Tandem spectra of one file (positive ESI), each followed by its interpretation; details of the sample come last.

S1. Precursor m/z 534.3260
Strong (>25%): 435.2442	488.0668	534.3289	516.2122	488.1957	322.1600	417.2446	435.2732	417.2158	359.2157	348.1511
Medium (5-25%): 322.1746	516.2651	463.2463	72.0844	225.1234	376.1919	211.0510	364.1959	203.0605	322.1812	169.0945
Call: Ion C25H45N5NaO6+, likely [M+Na]+ of C25H45N5O6; structure open. Likely class: Polypeptides. Another ion of the same compound would help confirm this. (p = 0.93). It comes off at 13.9 min.
Assigned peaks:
m/z 534.3289 precursor
m/z 435.2442 C21H36N2NaO6+ loss of C4H9N3
m/z 348.1511 C15H23N3NaO5+
m/z 322.1600 C13H23N4NaO4+•
m/z 225.1234 C11H17N2O3+

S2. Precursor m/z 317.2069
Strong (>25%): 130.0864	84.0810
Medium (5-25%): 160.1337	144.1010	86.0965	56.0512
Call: Ion C15H29N2O5+, likely [M+H]+ of C15H28N2O5; structure open. Likely class: Carboxylic acids and derivatives. (p = 0.96). It comes off at 14.0 min.
Assigned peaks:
m/z 160.1337 C8H18NO2+
m/z 144.1010 C7H14NO2+
m/z 130.0864 C6H12NO2+
m/z 86.0965 C5H12N+
m/z 84.0810 C5H10N+

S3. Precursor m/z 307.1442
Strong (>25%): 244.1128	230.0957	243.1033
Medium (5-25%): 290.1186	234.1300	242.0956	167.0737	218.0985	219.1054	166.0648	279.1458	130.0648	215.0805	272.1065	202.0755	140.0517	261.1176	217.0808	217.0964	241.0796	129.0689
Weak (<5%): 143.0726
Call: Composition C19H19N2O2+; not identified further. (p = 0.99). It comes off at 14.0 min.
Assigned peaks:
m/z 290.1186 C19H16NO2+ loss of NH3
m/z 272.1065 C19H14NO+ loss of H2O + NH3
m/z 244.1128 C18H14N+ loss of CH5NO2
m/z 243.1033 C18H13N+•
m/z 242.0956 C18H12N+ loss of CH7NO2
m/z 230.0957 C17H12N+ loss of C2H7NO2
m/z 219.1054 C16H13N+•
m/z 217.0964 C12H13N2O2+ loss of C7H6
m/z 215.0805 C12H11N2O2+ loss of C7H8
m/z 167.0737 C12H9N+•
m/z 166.0648 C12H8N+
m/z 130.0648 C9H8N+

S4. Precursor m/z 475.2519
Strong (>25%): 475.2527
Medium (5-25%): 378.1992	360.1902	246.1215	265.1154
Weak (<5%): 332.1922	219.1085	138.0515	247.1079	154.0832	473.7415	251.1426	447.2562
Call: Ion C22H36N4NaO6+, likely [M+Na]+ of C22H36N4O6; structure open. Likely class: Polypeptides. (p = 0.94). It comes off at 14.1 min.
Assigned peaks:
m/z 475.2527 precursor
m/z 447.2562 C21H36N4NaO5+ loss of CO
m/z 378.1992 C17H29N3NaO5+ loss of C5H7NO
m/z 247.1079 C13H15N2O3+
m/z 246.1215 C11H17N3NaO2+
m/z 219.1085 C7H15N4O4+

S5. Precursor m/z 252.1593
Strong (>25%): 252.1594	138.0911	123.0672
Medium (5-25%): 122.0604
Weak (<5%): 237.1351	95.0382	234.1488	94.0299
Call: Ion C14H22NO3+, likely [M+H]+ of C14H21NO3; structure open. (p = 0.92). It comes off at 14.1 min.
Assigned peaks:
m/z 252.1594 precursor
m/z 234.1488 C14H20NO2+ loss of H2O
m/z 138.0911 C8H12NO+
m/z 123.0672 C7H9NO+•
m/z 122.0604 C7H8NO+
m/z 94.0299 C5H4NO+

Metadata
Source given for the study: vinegar
Mass spectrometer: Agilent 5977B,  TripleTOF5600
This injection: material: commercial vinegar
Dataset: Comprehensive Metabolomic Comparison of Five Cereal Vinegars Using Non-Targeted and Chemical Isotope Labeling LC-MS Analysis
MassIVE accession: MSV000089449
